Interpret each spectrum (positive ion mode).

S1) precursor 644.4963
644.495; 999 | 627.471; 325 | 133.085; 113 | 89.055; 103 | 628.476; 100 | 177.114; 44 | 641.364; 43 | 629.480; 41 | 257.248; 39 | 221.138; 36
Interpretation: Fragment formulas: 627.471 C32H67O11+, 257.248 C16H33O2+, 221.138 C10H21O5+, 133.085 C6H13O3+. C32H70NO11+; most likely C32H66O11 as [M+NH4]+. No structure assigned. Eluted at 8.4 min.
Candidates for C32H66O11 [M+NH4]+, with the chance of each: 51% CCCCCCCCCCCCOCCOCCOCCOCCOCCOCCOCCOCCOCCOCCO | 49% none of these

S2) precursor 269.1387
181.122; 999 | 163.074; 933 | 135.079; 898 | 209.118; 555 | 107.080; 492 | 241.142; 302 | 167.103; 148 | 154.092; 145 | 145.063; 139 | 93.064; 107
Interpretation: The ion is C14H21O5+. Eluted at 5.7 min.

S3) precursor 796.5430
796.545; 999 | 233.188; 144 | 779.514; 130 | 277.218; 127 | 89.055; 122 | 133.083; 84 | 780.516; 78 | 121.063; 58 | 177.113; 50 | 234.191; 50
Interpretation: Fragments: 779.514 C40H75O14+, 277.218 C18H29O2+, 233.188 C16H25O+, 121.063 C8H9O+. The ion is C40H78NO14+. Eluted at 7.6 min.

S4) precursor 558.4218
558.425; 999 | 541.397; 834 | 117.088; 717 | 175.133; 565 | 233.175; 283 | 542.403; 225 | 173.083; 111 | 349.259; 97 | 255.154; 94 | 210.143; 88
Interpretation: The ion is C27H60NO10+. Another ion of the same compound would help confirm this. Eluted at 5.4 min.

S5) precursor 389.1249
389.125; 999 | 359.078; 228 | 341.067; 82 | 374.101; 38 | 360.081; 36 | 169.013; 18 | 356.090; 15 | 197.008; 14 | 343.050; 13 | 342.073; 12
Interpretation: Main product ions: 359.078 C18H15O8+, 341.067 C18H13O7+, 169.013 C7H5O5+. Level 2: 5-Demethylnobiletin | C20H20O8 | [M+H]+ | COc1ccc(-c2cc(=O)c3c(O)c(OC)c(OC)c(OC)c3o2)cc1OC No standard was run, so an isomer is possible. Eluted at 6.1 min.

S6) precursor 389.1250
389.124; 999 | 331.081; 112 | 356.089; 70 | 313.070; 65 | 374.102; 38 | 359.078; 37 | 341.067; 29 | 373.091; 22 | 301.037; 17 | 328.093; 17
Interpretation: Fragment formulas: 359.078 C18H15O8+, 331.081 C17H15O7+, 313.070 C17H13O6+. Tentative: Artemetin (C20H20O8, [M+H]+), COc1ccc(-c2oc3cc(OC)c(OC)c(O)c3c(=O)c2OC)cc1OC, or a close isomer. Eluted at 5.4 min.

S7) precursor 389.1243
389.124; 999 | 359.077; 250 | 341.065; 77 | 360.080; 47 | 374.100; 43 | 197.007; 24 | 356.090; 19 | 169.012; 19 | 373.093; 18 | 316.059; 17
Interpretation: Fragment formulas: 359.077 C18H15O8+, 341.065 C18H13O7+, 197.007 C8H5O6+, 169.012 C7H5O5+. C20H20O8, seen as [M+H]+. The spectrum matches 5-Demethylnobiletin, c1(OC)ccc(-c2cc(=O)c3c(O)c(OC)c(OC)c(OC)c3o2)cc1OC (MSI level 2). Stereochemistry is not determined. Eluted at 6.0 min.

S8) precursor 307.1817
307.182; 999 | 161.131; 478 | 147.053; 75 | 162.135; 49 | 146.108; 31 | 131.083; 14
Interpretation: Fragments: 161.131 C12H17+, 147.053 C8H7N2O+. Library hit: Fenazaquin; C20H22N2O; [M+H]+; CC(C)(C)c1ccc(CCOc2ncnc3ccccc23)cc1. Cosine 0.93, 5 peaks. Eluted at 8.3 min.

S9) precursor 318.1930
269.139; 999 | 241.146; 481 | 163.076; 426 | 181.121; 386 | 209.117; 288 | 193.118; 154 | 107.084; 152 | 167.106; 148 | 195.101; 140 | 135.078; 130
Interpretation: Fragments: 269.139 C14H21O5+, 181.121 C11H17O2+, 163.076 C10H11O2+. C15H28NO6+; most likely C15H24O6 as [M+NH4]+. No structure assigned. Eluted at 5.8 min.

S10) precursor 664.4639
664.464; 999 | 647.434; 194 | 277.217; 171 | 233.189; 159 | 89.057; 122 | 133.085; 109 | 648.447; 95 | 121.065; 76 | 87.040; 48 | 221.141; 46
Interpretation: Peaks explained: 647.434 C34H63O11+, 277.217 C18H29O2+, 233.189 C16H25O+. The ion is C34H66NO11+. Eluted at 7.5 min.

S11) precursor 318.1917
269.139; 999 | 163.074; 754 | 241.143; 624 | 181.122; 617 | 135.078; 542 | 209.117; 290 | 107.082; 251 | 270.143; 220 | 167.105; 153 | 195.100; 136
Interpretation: Fragments: 269.139 C14H21O5+, 163.074 C10H11O2+. C15H28NO6+; most likely C15H24O6 as [M+NH4]+. No structure assigned. Eluted at 5.7 min.

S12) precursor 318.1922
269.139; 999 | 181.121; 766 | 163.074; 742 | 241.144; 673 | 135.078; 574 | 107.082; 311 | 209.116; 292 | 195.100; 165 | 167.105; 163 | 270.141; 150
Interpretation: C15H28NO6+; most likely C15H24O6 as [M+NH4]+. No structure assigned. Eluted at 5.7 min.

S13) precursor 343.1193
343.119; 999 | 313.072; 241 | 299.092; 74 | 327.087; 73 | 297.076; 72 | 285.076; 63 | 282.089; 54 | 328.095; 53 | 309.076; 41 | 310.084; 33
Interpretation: Main product ions: 327.087 C18H15O6+, 313.072 C17H13O6+, 299.092 C17H15O5+, 297.076 C17H13O5+. Level 2: Scutellarein tetramethyl ether | C19H18O6 | [M+H]+ | COc1ccc(-c2cc(=O)c3c(OC)c(OC)c(OC)cc3o2)cc1. Eluted at 5.3 min.

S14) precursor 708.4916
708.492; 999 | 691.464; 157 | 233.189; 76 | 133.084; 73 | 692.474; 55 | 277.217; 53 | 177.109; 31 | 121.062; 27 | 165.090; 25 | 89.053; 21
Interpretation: Assigned ions: 691.464 C36H67O12+, 277.217 C18H29O2+, 233.189 C16H25O+, 165.090 C10H13O2+, 133.084 C6H13O3+. C36H70NO12+; most likely C36H66O12 as [M+NH4]+. No structure assigned. Eluted at 9.8 min.
Candidates for C36H66O12 [M+NH4]+, with the chance of each: 51% Octoxynol-11, CC(C)(C)CC(C)(C)c1ccc(OCCOCCOCCOCCOCCOCCOCCOCCOCCOCCOCCO)cc1 | 11% CCCCCCCCc1ccc(OCCOCCOCCOCCOCCOCCOCCOCCOCCOCCOCCO)cc1 | 38% none of these

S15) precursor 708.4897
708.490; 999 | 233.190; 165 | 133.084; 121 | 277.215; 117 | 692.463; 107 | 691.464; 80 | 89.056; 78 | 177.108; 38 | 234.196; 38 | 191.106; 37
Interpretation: Fragments: 691.464 C36H67O12+, 277.215 C18H29O2+, 233.190 C16H25O+, 191.106 C12H15O2+, 133.084 C6H13O3+. C36H70NO12+; most likely C36H66O12 as [M+NH4]+. No structure assigned. Eluted at 8.1 min.
Candidates for C36H66O12 [M+NH4]+, with the chance of each: 51% Octoxynol-11, CC(C)(C)CC(C)(C)c1ccc(OCCOCCOCCOCCOCCOCCOCCOCCOCCOCCOCCO)cc1 | 11% CCCCCCCCc1ccc(OCCOCCOCCOCCOCCOCCOCCOCCOCCOCCOCCO)cc1 | 38% none of these

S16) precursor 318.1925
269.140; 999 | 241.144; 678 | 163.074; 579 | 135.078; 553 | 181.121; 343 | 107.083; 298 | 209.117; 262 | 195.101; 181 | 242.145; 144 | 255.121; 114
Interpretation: Peaks explained: 269.140 C14H21O5+, 241.144 C13H21O4+. C15H28NO6+; most likely C15H24O6 as [M+NH4]+. No structure assigned. Eluted at 5.7 min.

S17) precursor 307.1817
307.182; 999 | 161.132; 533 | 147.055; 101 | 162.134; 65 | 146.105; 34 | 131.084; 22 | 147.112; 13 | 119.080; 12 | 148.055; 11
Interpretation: Fragments: 161.132 C12H17+, 147.055 C8H7N2O+, 131.084 C10H11+. [M+H]+, C20H22N2O, CC(C)(C)c1ccc(CCOc2ncnc3ccccc23)cc1, Fenazaquin [level 2]. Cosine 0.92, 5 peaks. Eluted at 8.2 min.

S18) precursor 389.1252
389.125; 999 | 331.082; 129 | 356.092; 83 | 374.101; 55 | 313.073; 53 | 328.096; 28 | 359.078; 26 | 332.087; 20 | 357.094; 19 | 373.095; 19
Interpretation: Assigned ions: 359.078 C18H15O8+, 331.082 C17H15O7+. [M+H]+ of C20H20O8: Artemetin, COc1ccc(-c2oc3cc(OC)c(OC)c(O)c3c(=O)c2OC)cc1OC, or an isomer much like it. Eluted at 5.4 min.
Candidates for C20H20O8 [M+H]+, with the chance of each: 22% Artemetin, COc1ccc(-c2oc3cc(OC)c(OC)c(O)c3c(=O)c2OC)cc1OC | 78% none of these

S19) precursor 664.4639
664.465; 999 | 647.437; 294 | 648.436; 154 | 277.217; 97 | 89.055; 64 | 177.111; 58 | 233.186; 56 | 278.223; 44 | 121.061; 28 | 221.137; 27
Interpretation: Peaks explained: 648.436 C33H62NO11+, 647.437 C34H63O11+, 277.217 C18H29O2+. The ion is C34H66NO11+. Class: Benzene and substituted derivatives. Eluted at 8.6 min.

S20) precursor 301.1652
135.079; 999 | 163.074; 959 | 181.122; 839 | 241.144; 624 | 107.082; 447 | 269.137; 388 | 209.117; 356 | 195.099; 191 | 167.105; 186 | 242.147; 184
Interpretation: Assigned ions: 181.122 C11H17O2+, 163.074 C10H11O2+, 135.079 C9H11O+. C15H25O6+; most likely C15H24O6 as [M+H]+. No structure assigned. Eluted at 5.7 min.

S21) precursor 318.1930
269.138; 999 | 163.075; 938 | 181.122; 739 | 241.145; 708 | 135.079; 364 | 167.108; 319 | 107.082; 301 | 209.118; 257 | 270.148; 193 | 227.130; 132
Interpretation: C15H28NO6+; most likely C15H24O6 as [M+NH4]+. No structure assigned. Eluted at 5.8 min.

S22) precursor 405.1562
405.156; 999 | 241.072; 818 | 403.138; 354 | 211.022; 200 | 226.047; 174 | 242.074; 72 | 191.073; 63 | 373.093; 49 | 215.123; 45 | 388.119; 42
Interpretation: Peaks explained: 241.072 C11H13O6+, 211.022 C9H7O6+. C21H25O8+; most likely C21H24O8 as [M+H]+. No structure assigned. Eluted at 5.2 min.
Candidates for C21H24O8 [M+H]+, with the chance of each: 41% Citromitin, COc1ccc(C2CC(=O)c3c(OC)c(OC)c(OC)c(OC)c3O2)cc1OC | 5% COc1c(C)cc(C2CC(=O)c3c(OC)c(OC)c(OC)c(OC)c3O2)cc1O | 5% COc1ccc(C=CC(=O)c2c(O)c(OC)c(OC)c(OC)c2OC)cc1OC | 49% none of these

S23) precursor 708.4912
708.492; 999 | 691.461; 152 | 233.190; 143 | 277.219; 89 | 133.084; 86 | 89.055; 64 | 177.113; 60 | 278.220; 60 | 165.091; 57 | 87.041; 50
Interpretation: Peaks explained: 691.461 C36H67O12+, 233.190 C16H25O+, 133.084 C6H13O3+. C36H70NO12+; most likely C36H66O12 as [M+NH4]+. No structure assigned. Eluted at 9.8 min.
Candidates for C36H66O12 [M+NH4]+, with the chance of each: 51% Octoxynol-11, CC(C)(C)CC(C)(C)c1ccc(OCCOCCOCCOCCOCCOCCOCCOCCOCCOCCOCCO)cc1 | 11% CCCCCCCCc1ccc(OCCOCCOCCOCCOCCOCCOCCOCCOCCOCCOCCO)cc1 | 38% none of these

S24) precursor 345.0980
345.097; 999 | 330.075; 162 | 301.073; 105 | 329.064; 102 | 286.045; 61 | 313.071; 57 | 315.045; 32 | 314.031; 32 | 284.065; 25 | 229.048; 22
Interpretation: Assigned ions: 329.064 C17H13O7+, 313.071 C17H13O6+, 229.048 C13H9O4+. C18H17O7+; most likely C18H16O7 as [M+H]+. No structure assigned. Eluted at 5.1 min.
Candidates for C18H16O7 [M+H]+, with the chance of each: 8% Cirsilineol, COc1cc(-c2cc(=O)c3c(O)c(OC)c(OC)cc3o2)ccc1O | 5% 3,5-dihydroxy-2-(3,4,5-trimethoxyphenyl)chromen-4-one, COc1cc(-c2oc3cccc(O)c3c(=O)c2O)cc(OC)c1OC | 4% COc1cc(-c2cc(=O)c3c(OC)cc(O)cc3o2)cc(OC)c1O | 83% none of these

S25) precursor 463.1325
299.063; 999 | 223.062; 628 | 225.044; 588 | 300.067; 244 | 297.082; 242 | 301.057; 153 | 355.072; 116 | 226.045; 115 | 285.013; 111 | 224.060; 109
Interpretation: The ion is C23H22F3N2O3S+. Eluted at 9.2 min.

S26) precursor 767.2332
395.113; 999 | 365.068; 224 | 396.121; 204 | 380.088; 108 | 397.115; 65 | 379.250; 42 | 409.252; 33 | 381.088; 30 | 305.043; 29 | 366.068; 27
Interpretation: The ion is C40H40NaO14+. Class: Flavonoids. Eluted at 5.7 min.

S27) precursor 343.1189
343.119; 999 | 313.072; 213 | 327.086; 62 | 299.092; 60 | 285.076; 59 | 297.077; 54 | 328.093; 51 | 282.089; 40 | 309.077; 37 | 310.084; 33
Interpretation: C19H18O6, seen as [M+H]+. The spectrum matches Scutellarein tetramethyl ether, COc1ccc(-c2cc(=O)c3c(OC)c(OC)c(OC)cc3o2)cc1 (MSI level 2). Eluted at 5.3 min.

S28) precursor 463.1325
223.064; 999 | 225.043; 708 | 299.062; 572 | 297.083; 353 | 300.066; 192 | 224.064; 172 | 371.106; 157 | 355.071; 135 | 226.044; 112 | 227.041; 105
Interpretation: The ion is C23H22F3N2O3S+. Eluted at 9.2 min.

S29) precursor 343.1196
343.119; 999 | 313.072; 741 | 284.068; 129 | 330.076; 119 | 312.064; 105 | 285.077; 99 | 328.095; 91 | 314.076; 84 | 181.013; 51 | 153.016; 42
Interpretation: Diagnostic: 153.016 flavonoid A-ring RDA ion (1,3A+). [M+H]+ of C19H18O6. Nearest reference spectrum 6-Demethoxytangeretin, COc1ccc(-c2cc(=O)c3c(OC)cc(OC)c(OC)c3o2)cc1; the fit is partial, so an isomer is as likely. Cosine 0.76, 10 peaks. Eluted at 4.9 min.

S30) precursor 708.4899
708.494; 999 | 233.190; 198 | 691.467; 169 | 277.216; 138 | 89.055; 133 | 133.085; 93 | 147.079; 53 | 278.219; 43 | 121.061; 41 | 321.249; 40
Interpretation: Peaks explained: 691.467 C36H67O12+, 277.216 C18H29O2+, 233.190 C16H25O+, 133.085 C6H13O3+. The ion is C36H70NO12+. Eluted at 8.1 min.

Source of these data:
Sample origin: Citrus sinensis
Mass spectrometer: maXis 4G
Sample: material: leaf; extract: ethanol (100%)
Study: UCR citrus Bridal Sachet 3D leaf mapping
